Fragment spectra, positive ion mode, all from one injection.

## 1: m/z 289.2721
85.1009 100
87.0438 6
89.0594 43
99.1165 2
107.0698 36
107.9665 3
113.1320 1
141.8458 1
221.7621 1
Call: Ion C17H37O3+, likely [M+H]+ of C17H36O3; structure open. tR 10.9 min.
Annotated peaks: 85.1009 = C6H13+ | 87.0438 = C4H7O2+ | 107.0698 = C4H11O3+ (loss of C13H26)

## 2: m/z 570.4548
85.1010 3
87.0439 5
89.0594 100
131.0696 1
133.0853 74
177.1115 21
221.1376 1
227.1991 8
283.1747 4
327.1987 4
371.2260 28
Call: Ion C29H64NO9+, likely [M+NH4]+ of C29H60O9; structure open. tR 11.0 min.
Ranked candidates for C29H60O9 [M+NH4]+: CCCCCCCCCCCC(C)OCCOCCOCCOCCOCCOCCOCCOCCO 0.26 | CCCCCCCCCCCCCOCCOCCOCCOCCOCCOCCOCCOCCO 0.14 | CCCCCCCCCCC(CC)OCCOCCOCCOCCOCCOCCOCCOCCO (in silico) 0.04 | CCCCCCC(CCCCCC)OCCOCCOCCOCCOCCOCCOCCOCCO (in silico) 0.03 | not listed 0.53
Annotated peaks: 87.0439 = C4H7O2+ | 89.0594 = C4H9O2+ | 133.0853 = C6H13O3+ | 177.1115 = C8H17O4+ | 227.1991 = C14H27O2+ | 283.1747 = C12H27O7+ | 371.2260 = C16H35O9+ (loss of C13H29N)

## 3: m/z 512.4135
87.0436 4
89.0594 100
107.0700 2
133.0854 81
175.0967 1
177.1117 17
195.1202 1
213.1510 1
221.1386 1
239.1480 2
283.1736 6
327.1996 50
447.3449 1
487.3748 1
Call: Ion C26H58NO8+, likely [M+NH4]+ of C26H54O8; structure open. tR 10.8 min.
Ranked candidates for C26H54O8 [M+NH4]+: Dodecylheptaglycol, CCCCCCCCCCCCOCCOCCOCCOCCOCCOCCOCCO 0.30 | CCCCCCCCCCC(C)OCCOCCOCCOCCOCCOCCOCCO (in silico) 0.05 | not listed 0.65
Annotated peaks: 89.0594 = C4H9O2+ | 133.0854 = C6H13O3+ | 177.1117 = C8H17O4+ | 283.1736 = C12H27O7+ | 327.1996 = C14H31O8+ (loss of C12H27N)

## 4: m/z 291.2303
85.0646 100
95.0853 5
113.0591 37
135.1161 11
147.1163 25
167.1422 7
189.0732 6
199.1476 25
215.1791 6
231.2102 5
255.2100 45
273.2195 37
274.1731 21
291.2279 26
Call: Ion formula C19H31O2+; adduct and structure open. tR 10.8 min.
Annotated peaks: 85.0646 = C5H9O+ | 95.0853 = C7H11+ (loss of C12H20O2) | 113.0591 = C6H9O2+ (loss of C13H22) | 135.1161 = C10H15+ (loss of C9H16O2) | 147.1163 = C11H15+ (loss of C8H16O2) | 167.1422 = C11H19O+ (loss of C8H12O) | 215.1791 = C16H23+ (loss of C3H8O2) | 231.2102 = C17H27+ (loss of C2H4O2) | 255.2100 = C19H27+ (loss of 2 H2O) | 273.2195 = C19H29O+ (loss of H2O) | 291.2279 = C19H31O2+ (precursor)

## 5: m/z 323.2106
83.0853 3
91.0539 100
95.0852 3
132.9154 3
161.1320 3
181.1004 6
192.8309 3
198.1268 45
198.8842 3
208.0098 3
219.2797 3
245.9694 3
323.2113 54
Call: Ion C21H27N2O+, likely [M+H]+ of C21H26N2O; structure open. tR 10.3 min.
Ranked candidates for C21H26N2O [M+H]+: 3-Cyclohexyl-1,1-dibenzylurea, O=C(NC1CCCCC1)N(Cc1ccccc1)Cc1ccccc1 0.35 | not listed 0.65
Annotated peaks: 91.0539 = C7H7+ | 181.1004 = C14H13+ (loss of C7H14N2O) | 198.1268 = C14H16N+ (loss of C7H11NO) | 323.2113 = C21H27N2O+ (precursor)

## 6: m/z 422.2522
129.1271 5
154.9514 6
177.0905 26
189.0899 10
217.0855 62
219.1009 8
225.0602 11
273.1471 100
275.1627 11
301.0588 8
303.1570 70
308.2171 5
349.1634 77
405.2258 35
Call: Ion C23H36NO6+, likely [M+NH4]+ of C23H32O6; structure open. tR 10.5 min.
Annotated peaks: 129.1271 = C8H17O+ | 177.0905 = C11H13O2+ | 189.0899 = C12H13O2+ | 217.0855 = C13H13O3+ | 219.1009 = C13H15O3+ | 273.1471 = C17H21O3+ (loss of C6H15NO3) | 275.1627 = C17H23O3+ (loss of C6H13NO3) | 303.1570 = C18H23O4+ (loss of C5H13NO2) | 349.1634 = C19H25O6+ (loss of C4H11N) | 405.2258 = C23H33O6+ (loss of NH3)

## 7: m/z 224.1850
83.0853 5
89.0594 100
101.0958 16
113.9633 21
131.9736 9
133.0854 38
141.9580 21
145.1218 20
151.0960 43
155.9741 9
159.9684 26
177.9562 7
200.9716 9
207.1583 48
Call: C10H22O4, seen as [M+NH4]+; assigned to Triethylene glycol monobutyl ether, CCCCOCCOCCOCCO. tR 5.2 min.
Ranked candidates for C10H22O4 [M+NH4]+: Triethylene glycol monobutyl ether, CCCCOCCOCCOCCO 0.99 | not listed 0.01
Annotated peaks: 83.0853 = C6H11+ (loss of C4H15NO4) | 89.0594 = C4H9O2+ (loss of C6H17NO2) | 101.0958 = C6H13O+ (loss of C4H13NO3) | 145.1218 = C8H17O2+ (loss of C2H9NO2) | 151.0960 = C6H15O4+ (loss of C4H11N) | 207.1583 = C10H23O4+ (loss of NH3)

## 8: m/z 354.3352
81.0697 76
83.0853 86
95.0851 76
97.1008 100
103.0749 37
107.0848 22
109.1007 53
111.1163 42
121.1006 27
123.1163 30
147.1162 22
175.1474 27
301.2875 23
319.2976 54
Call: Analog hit: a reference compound | NCCCCCCCCCCCCCCCC(=O)C1CCCCC1 | [M+H]+ | delta +15.9949 | +O. 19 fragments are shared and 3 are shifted. Formula C22H43NO2, [M+H]+. The formula is firmer than the structure. tR 11.3 min.
Annotated peaks: 81.0697 = C6H9+ | 83.0853 = C6H11+ | 95.0851 = C7H11+ | 97.1008 = C7H13+ | 107.0848 = C8H11+ | 109.1007 = C8H13+ | 111.1163 = C8H15+ | 121.1006 = C9H13+ | 123.1163 = C9H15+ | 319.2976 = C22H39O+ (loss of H2O + NH3)

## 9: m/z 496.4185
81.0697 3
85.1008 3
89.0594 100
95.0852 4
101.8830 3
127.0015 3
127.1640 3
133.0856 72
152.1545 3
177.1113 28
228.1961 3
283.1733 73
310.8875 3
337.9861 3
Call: Ion C26H58NO7+, likely [M+NH4]+ of C26H54O7; structure open. tR 11.3 min.
Ranked candidates for C26H54O7 [M+NH4]+: 3,6,9,12,15,18-Hexaoxadotriacontan-1-ol, CCCCCCCCCCCCCCOCCOCCOCCOCCOCCOCCO 0.30 | CCCCCCCCCCCCC(C)OCCOCCOCCOCCOCCOCCO (in silico) 0.07 | not listed 0.63
Annotated peaks: 95.0852 = C7H11+ | 283.1733 = C12H27O7+

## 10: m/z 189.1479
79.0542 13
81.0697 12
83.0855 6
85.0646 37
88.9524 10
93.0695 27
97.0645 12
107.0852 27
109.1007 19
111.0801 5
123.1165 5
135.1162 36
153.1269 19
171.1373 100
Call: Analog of gamma-Decalactone (CCCCCCC1CCC(=O)O1); mass difference +18.0106, +H2O. (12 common, 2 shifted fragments) Ion formula C10H21O3+. The formula is firmer than the structure. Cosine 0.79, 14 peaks. tR 3.5 min.
Annotated peaks: 79.0542 = C6H7+ (loss of C4H14O3) | 81.0697 = C6H9+ (loss of C4H12O3) | 83.0855 = C6H11+ (loss of C4H10O3) | 85.0646 = C5H9O+ (loss of C5H12O2) | 93.0695 = C7H9+ (loss of C3H12O3) | 97.0645 = C6H9O+ (loss of C4H12O2) | 107.0852 = C8H11+ (loss of C2H10O3) | 109.1007 = C8H13+ (loss of C2H8O3) | 111.0801 = C7H11O+ (loss of C3H10O2) | 135.1162 = C10H15+ (loss of 3 H2O) | 153.1269 = C10H17O+ (loss of 2 H2O) | 171.1373 = C10H19O2+ (loss of H2O)

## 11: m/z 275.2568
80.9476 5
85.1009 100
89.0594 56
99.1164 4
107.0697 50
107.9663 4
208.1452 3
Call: Ion C16H35O3+, likely [M+H]+ of C16H34O3; structure open. tR 10.7 min.
Ranked candidates for C16H34O3 [M+H]+: 2-(2-dodecoxyethoxy)ethanol, CCCCCCCCCCCCOCCOCCO 0.30 | not listed 0.70
Annotated peaks: 85.1009 = C6H13+ (loss of C10H22O3) | 107.0697 = C4H11O3+ (loss of C12H24)

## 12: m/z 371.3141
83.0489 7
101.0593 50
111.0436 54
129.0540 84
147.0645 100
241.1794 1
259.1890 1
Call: C22H42O4, seen as [M+H]+. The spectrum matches Di(2-ethylhexyl) adipate, CCCCC(CC)COC(=O)CCCCC(=O)OCC(CC)CCCC (MSI level 2). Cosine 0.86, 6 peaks. tR 11.9 min.
Annotated peaks: 101.0593 = C5H9O2+ | 111.0436 = C6H7O2+ | 129.0540 = C6H9O3+ | 147.0645 = C6H11O4+ | 241.1794 = C14H25O3+ (loss of C8H18O) | 259.1890 = C14H27O4+ (loss of C8H16)

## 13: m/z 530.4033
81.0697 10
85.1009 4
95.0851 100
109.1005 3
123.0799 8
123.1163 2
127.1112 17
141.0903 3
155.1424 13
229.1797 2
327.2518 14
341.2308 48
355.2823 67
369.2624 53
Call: Ion formula C29H56NO7+; adduct and structure open. Class: Glycerolipids. tR 11.6 min.
Annotated peaks: 81.0697 = C6H9+ | 95.0851 = C7H11+ | 123.0799 = C8H11O+ | 127.1112 = C8H15O+ | 155.1424 = C10H19O+ | 327.2518 = C19H35O4+ | 341.2308 = C19H33O5+ (loss of C10H23NO2) | 355.2823 = C21H39O4+ (loss of C8H17NO3) | 369.2624 = C21H37O5+ (loss of C8H19NO2)

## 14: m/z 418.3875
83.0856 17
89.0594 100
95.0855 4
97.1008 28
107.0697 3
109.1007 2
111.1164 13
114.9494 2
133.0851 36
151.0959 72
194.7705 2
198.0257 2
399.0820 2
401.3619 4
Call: Ion C24H52NO4+, likely [M+NH4]+ of C24H48O4; structure open. tR 11.9 min.
Ranked candidates for C24H48O4 [M+NH4]+: 2-[2-[2-[(Z)-octadec-9-enoxy]ethoxy]ethoxy]ethanol, CCCCCCCCC=CCCCCCCCCOCCOCCOCCO 0.44 | not listed 0.56
Annotated peaks: 83.0856 = C6H11+ | 95.0855 = C7H11+ | 97.1008 = C7H13+ | 111.1164 = C8H15+ | 151.0959 = C6H15O4+ | 401.3619 = C24H49O4+ (loss of NH3)

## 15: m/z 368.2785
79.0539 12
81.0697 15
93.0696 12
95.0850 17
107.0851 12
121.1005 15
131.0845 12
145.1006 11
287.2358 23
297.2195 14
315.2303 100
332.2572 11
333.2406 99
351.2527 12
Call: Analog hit: Oxandrolone | CC12COC(=O)CC1CCC1C2CCC2(C)C1CCC2(C)O | [M+NH4]+ | delta +44.0262 | +C2H4O. (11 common, 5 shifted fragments) Likely C21H34O4, observed as [M+NH4]+. The scaffold is a hypothesis. tR 9.5 min.
Annotated peaks: 79.0539 = C6H7+ | 81.0697 = C6H9+ | 93.0696 = C7H9+ | 95.0850 = C7H11+ | 107.0851 = C8H11+ | 121.1005 = C9H13+ | 297.2195 = C21H29O+ (loss of H9NO3) | 315.2303 = C21H31O2+ (loss of 2 H2O + NH3) | 333.2406 = C21H33O3+ (loss of H2O + NH3) | 351.2527 = C21H35O4+ (loss of NH3)

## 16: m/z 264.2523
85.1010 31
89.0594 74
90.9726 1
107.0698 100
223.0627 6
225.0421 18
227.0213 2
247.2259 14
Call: Ion C14H34NO3+, likely [M+NH4]+ of C14H30O3; structure open. Class: Organooxygen compounds. tR 10.3 min.
Ranked candidates for C14H30O3 [M+NH4]+: 2-(2-decoxyethoxy)ethanol, CCCCCCCCCCOCCOCCO 0.30 | 2-[2-(8-methylnonoxy)ethoxy]ethanol, CC(C)CCCCCCCOCCOCCO 0.07 | not listed 0.63
Annotated peaks: 85.1010 = C6H13+ (loss of C8H21NO3) | 107.0698 = C4H11O3+ (loss of C10H23N) | 247.2259 = C14H31O3+ (loss of NH3)

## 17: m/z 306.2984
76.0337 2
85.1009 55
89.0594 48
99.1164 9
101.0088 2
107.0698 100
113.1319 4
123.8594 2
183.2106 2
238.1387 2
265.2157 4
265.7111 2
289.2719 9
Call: Ion C17H40NO3+, likely [M+NH4]+ of C17H36O3; structure open. tR 10.9 min.
Ranked candidates for C17H36O3 [M+NH4]+: 2-(2-tridecoxyethoxy)ethanol, CCCCCCCCCCCCCOCCOCCO 0.16 | 2-[2-(11-methyldodecoxy)ethoxy]ethanol, CC(C)CCCCCCCCCCOCCOCCO 0.08 | CCC(C)CCCCCCCCCOCCOCCO (in silico) 0.03 | not listed 0.73
Annotated peaks: 85.1009 = C6H13+ | 99.1164 = C7H15+ | 107.0698 = C4H11O3+ (loss of C13H29N) | 113.1319 = C8H17+ (loss of C9H23NO3) | 289.2719 = C17H37O3+ (loss of NH3)

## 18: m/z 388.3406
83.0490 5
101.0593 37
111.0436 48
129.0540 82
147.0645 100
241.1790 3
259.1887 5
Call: Ion formula C22H46NO4+; adduct and structure open. tR 11.8 min.
Annotated peaks: 83.0490 = C5H7O+ | 101.0593 = C5H9O2+ | 111.0436 = C6H7O2+ | 129.0540 = C6H9O3+ | 147.0645 = C6H11O4+ | 259.1887 = C14H27O4+ (loss of C8H19N)

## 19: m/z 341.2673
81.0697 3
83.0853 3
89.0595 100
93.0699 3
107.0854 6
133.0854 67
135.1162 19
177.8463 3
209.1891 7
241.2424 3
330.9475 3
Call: Ion C20H37O4+, likely [M+H]+ of C20H36O4; structure open. tR 9.6 min.
Annotated peaks: 107.0854 = C8H11+ | 135.1162 = C10H15+ | 209.1891 = C14H25O+ (loss of C6H12O3)

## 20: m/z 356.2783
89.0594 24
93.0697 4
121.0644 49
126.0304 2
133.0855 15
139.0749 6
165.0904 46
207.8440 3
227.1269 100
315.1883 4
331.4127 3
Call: Ion formula C20H38NO4+; adduct and structure open. Class: Benzene and substituted derivatives. tR 10.4 min.
Annotated peaks: 121.0644 = C8H9O+ | 139.0749 = C8H11O2+ | 165.0904 = C10H13O2+ (loss of C10H25NO2) | 227.1269 = C12H19O4+ (loss of C8H19N)

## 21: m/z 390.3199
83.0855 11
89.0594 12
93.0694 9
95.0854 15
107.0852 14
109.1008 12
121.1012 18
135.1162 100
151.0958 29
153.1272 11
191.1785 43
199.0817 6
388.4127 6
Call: Ion formula C21H44NO5+; adduct and structure open. tR 9.7 min.
Annotated peaks: 83.0855 = C6H11+ | 93.0694 = C7H9+ | 95.0854 = C7H11+ | 107.0852 = C8H11+ | 109.1008 = C8H13+ | 121.1012 = C9H13+ | 135.1162 = C10H15+ | 151.0958 = C6H15O4+ | 153.1272 = C10H17O+ | 191.1785 = C14H23+ (loss of C7H21NO5)

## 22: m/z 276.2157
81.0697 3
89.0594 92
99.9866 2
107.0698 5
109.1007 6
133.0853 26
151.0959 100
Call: Best ion formula, uncertain: C14H30NO4+. tR 8.1 min.
Annotated peaks: 107.0698 = C4H11O3+ (loss of C10H19NO) | 109.1007 = C8H13+ (loss of C6H17NO4) | 151.0959 = C6H15O4+ (loss of C8H15N)

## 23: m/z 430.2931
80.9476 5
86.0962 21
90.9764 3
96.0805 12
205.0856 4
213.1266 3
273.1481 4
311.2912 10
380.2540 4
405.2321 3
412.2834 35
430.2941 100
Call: Ion formula C26H40NO4+; adduct and structure open. tR 10.7 min.
Ranked candidates for C26H39NO4 [M+H]+: COC12CCC3(CC1C(C)(O)C(C)(C)C)C(C)NCCC31c3c(C)ccc(O)c3OC21 0.08 | CCC1(OC)C(C(C)(O)C(C)(C)C)CC2(C)C3Cc4ccc(O)c5c4C2(CCN3)C1O5 0.03 | not listed 0.89
Annotated peaks: 86.0962 = C5H12N+ | 96.0805 = C6H10N+ | 205.0856 = C12H13O3+ | 213.1266 = C15H17O+ | 273.1481 = C17H21O3+ (loss of C9H19NO) | 412.2834 = C26H38NO3+ (loss of H2O) | 430.2941 = C26H40NO4+ (precursor)

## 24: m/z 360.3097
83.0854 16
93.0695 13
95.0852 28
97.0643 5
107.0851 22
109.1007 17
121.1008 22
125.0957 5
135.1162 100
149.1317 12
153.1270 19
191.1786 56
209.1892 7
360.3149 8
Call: Best ion formula, uncertain: C20H42NO4+. tR 9.6 min.
Ranked candidates for C20H38O4 [M+NH4]+: 3-hexanoyloxytetradecanoic acid, CCCCCCCCCCCC(CC(=O)O)OC(=O)CCCCC 0.06 | 8-hexanoyloxytetradecanoic acid, CCCCCCC(CCCCCCC(=O)O)OC(=O)CCCCC 0.04 | not listed 0.90
Annotated peaks: 83.0854 = C6H11+ | 93.0695 = C7H9+ | 95.0852 = C7H11+ | 97.0643 = C6H9O+ | 107.0851 = C8H11+ | 109.1007 = C8H13+ | 121.1008 = C9H13+ | 125.0957 = C8H13O+ | 135.1162 = C10H15+ | 149.1317 = C11H17+ | 153.1270 = C10H17O+ | 191.1786 = C14H23+ (loss of C6H19NO4)

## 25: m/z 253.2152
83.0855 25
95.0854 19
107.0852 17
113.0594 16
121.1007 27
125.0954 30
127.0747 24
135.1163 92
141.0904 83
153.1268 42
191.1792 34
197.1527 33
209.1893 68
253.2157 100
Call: Ion formula C16H29O2+; adduct and structure open. tR 9.6 min.
Annotated peaks: 83.0855 = C6H11+ (loss of C10H18O2) | 95.0854 = C7H11+ (loss of C9H18O2) | 107.0852 = C8H11+ (loss of C8H18O2) | 113.0594 = C6H9O2+ (loss of C10H20) | 121.1007 = C9H13+ (loss of C7H16O2) | 125.0954 = C8H13O+ (loss of C8H16O) | 127.0747 = C7H11O2+ (loss of C9H18) | 135.1163 = C10H15+ (loss of C6H14O2) | 141.0904 = C8H13O2+ (loss of C8H16) | 153.1268 = C10H17O+ (loss of C6H12O) | 191.1792 = C14H23+ (loss of C2H6O2) | 197.1527 = C12H21O2+ (loss of C4H8) | 209.1893 = C14H25O+ (loss of C2H4O) | 253.2157 = C16H29O2+ (precursor)

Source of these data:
Instrument: Q Exactive
Run type: blank
Method: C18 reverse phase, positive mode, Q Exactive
Data set: Soil DOM
